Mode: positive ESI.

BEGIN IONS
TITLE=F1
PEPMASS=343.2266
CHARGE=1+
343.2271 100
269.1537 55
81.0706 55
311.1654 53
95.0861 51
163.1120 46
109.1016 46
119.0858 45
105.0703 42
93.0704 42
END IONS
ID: Ion formula C22H31O3+; adduct and structure open. Confidence 1.00. It comes off at 10.7 min.
Peak formulas, by exact mass: m/z 81.0706 C6H9+ | m/z 93.0704 C7H9+ | m/z 95.0861 C7H11+ | m/z 105.0703 C8H9+ | m/z 109.1016 C8H13+ | m/z 119.0858 C9H11+ | m/z 163.1120 C11H15O+ | m/z 269.1537 C18H21O2+ | m/z 343.2271 precursor

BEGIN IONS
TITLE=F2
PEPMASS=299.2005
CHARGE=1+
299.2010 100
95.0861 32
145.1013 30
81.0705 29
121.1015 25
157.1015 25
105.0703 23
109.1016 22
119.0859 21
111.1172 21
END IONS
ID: Ion formula C20H27O2+; adduct and structure open. Confidence 1.00. It comes off at 10.8 min.
Peak formulas, by exact mass: m/z 81.0705 C6H9+ | m/z 95.0861 C7H11+ | m/z 105.0703 C8H9+ | m/z 109.1016 C8H13+ | m/z 111.1172 C8H15+ | m/z 119.0859 C9H11+ | m/z 157.1015 C12H13+ | m/z 299.2010 precursor

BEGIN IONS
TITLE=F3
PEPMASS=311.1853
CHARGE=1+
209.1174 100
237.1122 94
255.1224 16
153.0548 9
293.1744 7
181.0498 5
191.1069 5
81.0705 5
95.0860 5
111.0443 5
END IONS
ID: Best ion formula, uncertain: C17H27O5+. Confidence 0.89. It comes off at 10.8 min.
Peak formulas, by exact mass: m/z 81.0705 C6H9+ | m/z 95.0860 C7H11+ | m/z 111.0443 C6H7O2+ | m/z 153.0548 C8H9O3+ | m/z 181.0498 C9H9O4+ | m/z 191.1069 C12H15O2+ | m/z 209.1174 C12H17O3+ | m/z 237.1122 C13H17O4+ | m/z 255.1224 C13H19O5+ | m/z 293.1744 C17H25O4+

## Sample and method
Source given for the study: environmental samples
Instrument: Q Exactive
Run details: material: seawater dissolved organic matter; method: DDA acquisition, positive mode
Data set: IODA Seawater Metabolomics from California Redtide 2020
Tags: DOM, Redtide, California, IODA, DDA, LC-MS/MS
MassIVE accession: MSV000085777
